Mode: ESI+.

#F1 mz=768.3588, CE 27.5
72.0451 (74) (C3H6NO+)
119.0493 (6) (C8H7O+)
134.0964 (100) (C9H12N+)
147.0441 (5) (C9H7O2+)
157.1013 (5) (C12H13+)
183.1167 (7) (C14H15+)
192.1019 (44) (C11H14NO2+)
207.1167 (6) (C16H15+)
234.1126 (12) (C13H16NO3+)
239.1785 (4)
249.1633 (9) (C19H21+)
252.1228 (8) (C13H18NO4+)
267.1737 (13) (C19H23O+)
285.1849 (4) (C19H25O2+)
Best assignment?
Ion formula C41H54NO13+; adduct and structure open.

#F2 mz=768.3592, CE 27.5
72.0452 (75) (C3H6NO+)
105.0703 (4) (C8H9+)
119.0494 (8) (C8H7O+)
121.1013 (4) (C9H13+)
134.0965 (100) (C9H12N+)
147.0441 (8) (C9H7O2+)
157.1015 (4) (C12H13+)
183.1169 (6) (C14H15+)
192.1022 (34) (C11H14NO2+)
207.1174 (6) (C16H15+)
234.1126 (7) (C13H16NO3+)
249.1638 (11) (C19H21+)
252.1231 (5) (C13H18NO4+)
267.1742 (12) (C19H23O+)
Identity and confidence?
Ion formula C41H54NO13+; adduct and structure open.

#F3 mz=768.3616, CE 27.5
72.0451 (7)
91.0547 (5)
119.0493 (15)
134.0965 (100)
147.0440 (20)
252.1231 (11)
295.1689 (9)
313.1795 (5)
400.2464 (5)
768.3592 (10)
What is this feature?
No confident match or formula.

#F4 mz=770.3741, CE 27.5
107.0495 (51) (C7H7O+)
133.1013 (4) (C10H13+)
134.0965 (100) (C9H12N+)
149.0594 (11) (C9H9O2+)
194.1176 (68) (C11H16NO2+)
267.1743 (5) (C19H23O+)
295.1682 (7)
313.1803 (6) (C20H25O3+)
355.1903 (5) (C22H27O4+)
548.3002 (5) (C33H42NO6+)
710.3505 (19)
770.3745 (23) (precursor)
Annotation?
C41H56NO13+; most likely C41H55NO13 as [M+H]+. No structure assigned. Likely class: Prenol lipids.
Chance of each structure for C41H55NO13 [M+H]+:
  C=C1C(OC(=O)CC(c2ccccc2)N(C)C)CC(OC(C)=O)C2(C)C(OC(C)=O)C(OC(C)=O)C3(O)C(C)=C(OC(C)=O)CC(C(OC(C)=O)C12)C3(C)C, p=0.09
  CC(=O)OC1CC2C(OC(C)=O)C3C4(CO4)C(OC(=O)CC(c4ccccc4)N(C)C)CC(OC(C)=O)C3(C)C(OC(C)=O)C(OC(C)=O)C(=C1C)C2(C)C, p=0.04
  none of these, p=0.87

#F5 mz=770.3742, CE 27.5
91.0548 (10) (C7H7+)
119.0494 (61) (C8H7O+)
134.0966 (32) (C9H12N+)
147.0441 (100) (C9H7O2+)
189.0548 (6) (C11H9O3+)
207.0652 (4) (C11H11O4+)
252.1230 (81) (C13H18NO4+)
294.1338 (5) (C15H20NO5+)
What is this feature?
Ion formula C41H56NO13+; adduct and structure open. Likely class: Prenol lipids.

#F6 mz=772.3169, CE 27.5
79.0550 (12) (C6H7+)
91.0549 (5) (C7H7+)
107.0496 (100) (C7H7O+)
109.0653 (12) (C7H9O+)
134.0969 (7) (C9H12N+)
149.0598 (22) (C9H9O2+)
159.0797 (5) (C11H11O+)
185.0598 (6) (C12H9O2+)
194.1176 (93) (C11H16NO2+)
207.1175 (7) (C16H15+)
223.1121 (7) (C16H15O+)
459.1642 (5) (C24H27O9+)
772.3171 (86) (precursor)
Identity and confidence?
C39H50NO15+; most likely C39H49NO15 as [M+H]+. No structure assigned. Likely class: Carboxylic acids and derivatives.

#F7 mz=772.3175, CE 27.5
79.0551 (8) (C6H7+)
107.0496 (100) (C7H7O+)
109.0651 (13) (C7H9O+)
129.0701 (4) (C10H9+)
134.0965 (5) (C9H12N+)
137.0602 (4) (C8H9O2+)
149.0598 (19) (C9H9O2+)
157.0646 (6) (C11H9O+)
185.0601 (8) (C12H9O2+)
194.1177 (82) (C11H16NO2+)
207.1174 (4) (C16H15+)
223.1123 (5) (C16H15O+)
295.1338 (4) (C19H19O3+)
772.3172 (72) (precursor)
Which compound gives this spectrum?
Ion formula C39H50NO15+; adduct and structure open. Likely class: Carboxylic acids and derivatives.

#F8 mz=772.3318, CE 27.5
55.0551 (28) (C4H7+)
83.0498 (100) (C5H7O+)
91.0547 (6) (C7H7+)
100.0761 (14) (C5H10NO+)
105.0340 (20) (C7H5O+)
118.0653 (8) (C8H8N+)
218.1174 (19) (C13H16NO2+)
246.1127 (10) (C14H16NO3+)
264.1229 (35) (C14H18NO4+)
299.1635 (9) (C19H23O3+)
309.1482 (7) (C20H21O3+)
327.1589 (9) (C20H23O4+)
What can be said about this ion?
Ion formula C43H50NO12+; adduct and structure open. Likely class: Prenol lipids.

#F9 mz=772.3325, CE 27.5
55.0552 (27) (C4H7+)
83.0499 (100) (C5H7O+)
100.0761 (18) (C5H10NO+)
105.0341 (73) (C7H5O+)
105.0703 (7) (C8H9+)
121.1012 (5) (C9H13+)
131.0857 (6) (C10H11+)
133.1016 (5) (C10H13+)
143.0858 (5) (C11H11+)
149.0958 (6) (C10H13O+)
159.0803 (5) (C11H11O+)
161.0961 (7) (C11H13O+)
171.1173 (5) (C13H15+)
193.1011 (5) (C15H13+)
195.1167 (6) (C15H15+)
196.1256 (5)
197.0952 (6)
211.1119 (7) (C15H15O+)
218.1173 (5) (C13H16NO2+)
221.1322 (6) (C17H17+)
237.1271 (5) (C17H17O+)
246.1132 (16) (C14H16NO3+)
263.1435 (5) (C19H19O+)
264.1225 (50) (C14H18NO4+)
281.1527 (6)
309.1479 (5) (C20H21O3+)
327.1583 (17)
509.2166 (56) (C29H33O8+)
Identity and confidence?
C43H50NO12+; most likely C43H49NO12 as [M+H]+. No structure assigned. Likely class: Prenol lipids.

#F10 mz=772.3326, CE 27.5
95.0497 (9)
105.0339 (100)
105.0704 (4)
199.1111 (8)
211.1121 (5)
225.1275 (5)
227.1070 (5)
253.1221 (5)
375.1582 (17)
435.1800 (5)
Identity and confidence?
No annotation.

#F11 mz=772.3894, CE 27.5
72.0452 (9) (C3H6NO+)
79.0549 (6) (C6H7+)
91.0547 (7) (C7H7+)
103.0547 (12) (C8H7+)
105.0704 (6) (C8H9+)
107.0495 (48) (C7H7O+)
120.0810 (7) (C8H10N+)
131.0493 (55) (C9H7O+)
133.1014 (5) (C10H13+)
134.0965 (100) (C9H12N+)
145.1014 (6) (C11H13+)
149.0598 (12) (C9H9O2+)
169.1007 (6) (C13H13+)
194.1180 (43) (C11H16NO2+)
195.1183 (9)
209.1330 (7) (C16H17+)
279.1748 (5) (C20H23O+)
712.3719 (14) (C39H54NO11+ loss of C2H4O2)
772.3889 (100) (precursor)
What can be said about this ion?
C41H58NO13+; most likely C41H57NO13 as [M+H]+. No structure assigned. Likely class: Prenol lipids.

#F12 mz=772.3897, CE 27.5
72.0451 (7) (C3H6NO+)
79.0547 (5) (C6H7+)
91.0547 (4) (C7H7+)
103.0546 (11) (C8H7+)
105.0703 (7) (C8H9+)
107.0495 (29) (C7H7O+)
119.0855 (5) (C9H11+)
131.0492 (38) (C9H7O+)
134.0965 (100) (C9H12N+)
135.0802 (4) (C9H11O+)
149.0596 (8) (C9H9O2+)
194.1178 (32) (C11H16NO2+)
195.1171 (5) (C15H15+)
279.1740 (5) (C20H23O+)
652.3502 (8) (C37H50NO9+)
712.3674 (48)
772.3880 (52) (precursor)
Which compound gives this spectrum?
C41H58NO13+; most likely C41H57NO13 as [M+H]+. No structure assigned. Likely class: Prenol lipids.

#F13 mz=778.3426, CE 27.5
91.0547 (58) (C7H7+)
93.0702 (7) (C7H9+)
95.0496 (9) (C6H7O+)
105.0339 (68) (C7H5O+)
105.0703 (14) (C8H9+)
119.0493 (10) (C8H7O+)
119.0855 (10) (C9H11+)
121.0650 (8) (C8H9O+)
131.0853 (6) (C10H11+)
133.0646 (8) (C9H9O+)
133.1011 (5) (C10H13+)
134.0965 (7) (C9H12N+)
135.0805 (5) (C9H11O+)
149.0597 (6) (C9H9O2+)
149.0961 (5) (C10H13O+)
183.1170 (6) (C14H15+)
195.1169 (7) (C15H15+)
197.0960 (5) (C14H13O+)
206.1089 (6)
210.1123 (100) (C11H16NO3+)
221.1325 (7) (C17H17+)
237.1264 (7)
263.1432 (5) (C19H19O+)
281.1536 (8) (C19H21O2+)
309.1482 (11) (C20H21O3+)
327.1602 (12) (C20H23O4+)
509.2168 (44) (C29H33O8+)
569.2350 (8)
Identity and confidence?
C42H52NO13+; most likely C42H51NO13 as [M+H]+. No structure assigned. Likely class: Prenol lipids.
Chance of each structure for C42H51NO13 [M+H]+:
  CC(=O)OC1C(=O)C2(C)C(O)CC3OCC3(OC(C)=O)C2C(OC(=O)c2ccccc2)C2(O)CC(OC(=O)C(O)C(c3ccccc3)N(C)C)C(C)=C1C2(C)C (in silico), p=0.08
  CCCC(=O)NC(c1ccccc1)C(O)C(=O)OC1CC2(O)C(OC(=O)c3ccccc3)C3C4(OC(C)=O)COC4CC(O)C3(C)C(=O)C(O)C(=C1C)C2(C)C, p=0.07
  none of these, p=0.85

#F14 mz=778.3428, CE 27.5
91.0548 (66) (C7H7+)
93.0705 (9) (C7H9+)
95.0496 (11) (C6H7O+)
105.0339 (77) (C7H5O+)
105.0704 (15) (C8H9+)
107.0857 (6) (C8H11+)
119.0491 (13) (C8H7O+)
119.0857 (10) (C9H11+)
121.0652 (10) (C8H9O+)
121.1011 (9) (C9H13+)
123.0809 (6) (C8H11O+)
133.0645 (12) (C9H9O+)
133.1011 (6) (C10H13+)
134.0968 (10) (C9H12N+)
149.0962 (7) (C10H13O+)
161.0961 (7) (C11H13O+)
169.1011 (7) (C13H13+)
183.1172 (7) (C14H15+)
206.1091 (6)
209.1332 (6) (C16H17+)
210.1125 (100) (C11H16NO3+)
211.1123 (6) (C15H15O+)
237.1277 (6) (C17H17O+)
239.1429 (7) (C17H19O+)
281.1529 (7) (C19H21O2+)
309.1481 (7) (C20H21O3+)
327.1574 (13)
509.2168 (37) (C29H33O8+)
Which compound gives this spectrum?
C42H52NO13+; most likely C42H51NO13 as [M+H]+. No structure assigned. Likely class: Prenol lipids.
Chance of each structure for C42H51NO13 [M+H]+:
  CC(=O)OC1C(=O)C2(C)C(O)CC3OCC3(OC(C)=O)C2C(OC(=O)c2ccccc2)C2(O)CC(OC(=O)C(O)C(c3ccccc3)N(C)C)C(C)=C1C2(C)C (in silico), p=0.08
  CCCC(=O)NC(c1ccccc1)C(O)C(=O)OC1CC2(O)C(OC(=O)c3ccccc3)C3C4(OC(C)=O)COC4CC(O)C3(C)C(=O)C(O)C(=C1C)C2(C)C, p=0.07
  none of these, p=0.85

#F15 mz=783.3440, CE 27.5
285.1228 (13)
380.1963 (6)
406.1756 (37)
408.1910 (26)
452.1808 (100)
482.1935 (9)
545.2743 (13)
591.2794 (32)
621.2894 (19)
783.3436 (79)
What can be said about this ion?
Unassigned.

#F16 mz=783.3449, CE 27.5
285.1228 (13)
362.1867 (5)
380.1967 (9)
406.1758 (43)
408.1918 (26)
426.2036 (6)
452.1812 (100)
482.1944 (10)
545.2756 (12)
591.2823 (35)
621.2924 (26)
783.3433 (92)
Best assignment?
Unassigned.

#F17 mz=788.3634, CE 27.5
71.0862 (30) (C5H11+)
79.0551 (6) (C6H7+)
91.0548 (52) (C7H7+)
93.0706 (17) (C7H9+)
95.0498 (16) (C6H7O+)
99.0809 (18) (C6H11O+)
105.0340 (100) (C7H5O+)
105.0703 (20) (C8H9+)
116.1072 (24) (C6H14NO+)
118.0650 (26) (C8H8N+)
119.0493 (24) (C8H7O+)
121.0648 (6) (C8H9O+)
136.0758 (46) (C8H10NO+)
159.0799 (11) (C11H11O+)
173.0957 (6) (C12H13O+)
182.0805 (27) (C9H12NO3+)
195.1177 (7) (C15H15+)
211.1122 (15) (C15H15O+)
234.1478 (26)
237.1277 (15) (C17H17O+)
262.1428 (6)
263.1443 (7)
280.1555 (48) (C15H22NO4+)
281.1539 (7) (C19H21O2+)
299.1650 (12) (C19H23O3+)
309.1472 (16)
327.1602 (28) (C20H23O4+)
509.2157 (58)
Identity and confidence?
C44H54NO12+; most likely C44H53NO12 as [M+H]+. No structure assigned. Likely class: Prenol lipids.

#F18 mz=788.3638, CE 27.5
71.0863 (36) (C5H11+)
91.0548 (96) (C7H7+)
93.0703 (12) (C7H9+)
95.0495 (15) (C6H7O+)
99.0810 (21) (C6H11O+)
105.0339 (100) (C7H5O+)
105.0704 (20) (C8H9+)
106.0654 (12) (C7H8N+)
107.0859 (9) (C8H11+)
116.1073 (52) (C6H14NO+)
118.0652 (32) (C8H8N+)
119.0492 (33) (C8H7O+)
121.0647 (13) (C8H9O+)
121.1014 (9) (C9H13+)
131.0857 (11) (C10H11+)
133.0649 (15) (C9H9O+)
133.1013 (15) (C10H13+)
136.0759 (65) (C8H10NO+)
147.0436 (9) (C9H7O2+)
149.0959 (13) (C10H13O+)
182.0815 (43) (C9H12NO3+)
211.1113 (9) (C15H15O+)
234.1491 (30) (C14H20NO2+)
262.1434 (19) (C15H20NO3+)
280.1541 (97) (C15H22NO4+)
281.1529 (12) (C19H21O2+)
309.1493 (20) (C20H21O3+)
327.1579 (22)
What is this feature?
C44H54NO12+; most likely C44H53NO12 as [M+H]+. No structure assigned. Likely class: Prenol lipids.

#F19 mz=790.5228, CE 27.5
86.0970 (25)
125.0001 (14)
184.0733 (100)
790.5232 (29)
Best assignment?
No annotation.

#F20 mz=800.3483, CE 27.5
91.0548 (10) (C7H7+)
97.0656 (4) (C6H9O+)
105.0704 (4) (C8H9+)
109.0654 (6) (C7H9O+)
119.0494 (55) (C8H7O+)
125.0596 (9) (C7H9O2+)
133.0650 (6) (C9H9O+)
134.0965 (21) (C9H12N+)
143.0854 (4) (C11H11+)
147.0441 (100) (C9H7O2+)
175.0757 (5) (C11H11O2+)
189.0545 (7) (C11H9O3+)
195.1173 (6) (C15H15+)
207.0653 (4) (C11H11O4+)
207.1171 (5) (C16H15+)
221.1326 (7) (C17H17+)
223.1125 (5) (C16H15O+)
239.1440 (5) (C17H19O+)
249.1276 (5) (C18H17O+)
252.1229 (49) (C13H18NO4+)
281.1548 (5) (C19H21O2+)
309.1487 (12) (C20H21O3+)
327.1573 (9)
369.1711 (6) (C22H25O5+)
800.3488 (90) (precursor)
What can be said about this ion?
Ion formula C41H54NO15+; adduct and structure open.

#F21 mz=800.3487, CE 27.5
91.0549 (15) (C7H7+)
105.0704 (5) (C8H9+)
119.0494 (53) (C8H7O+)
119.0858 (4) (C9H11+)
120.0810 (6) (C8H10N+)
134.0965 (20) (C9H12N+)
145.1015 (5) (C11H13+)
147.0440 (100) (C9H7O2+)
165.0549 (4) (C9H9O3+)
169.1009 (4) (C13H13+)
189.0547 (7) (C11H9O3+)
252.1229 (41) (C13H18NO4+)
800.3482 (70) (precursor)
Identity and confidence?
Ion formula C41H54NO15+; adduct and structure open.

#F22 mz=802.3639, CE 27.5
91.0547 (35) (C7H7+)
105.0702 (4) (C8H9+)
119.0493 (11) (C8H7O+)
134.0965 (100) (C9H12N+)
210.1125 (38) (C11H16NO3+)
293.1537 (4) (C20H21O2+)
311.1644 (5) (C20H23O3+)
742.3390 (6)
802.3616 (11) (precursor)
What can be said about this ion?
C41H56NO15+; most likely C41H55NO15 as [M+H]+. No structure assigned.

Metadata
Source given for the study: Taxus wallichiana var. chinensis
MS platform: Q Exactive
Project: Reference metabolome of Taxus wallichiana var. chinensis, several tissues, redundant spectra removed
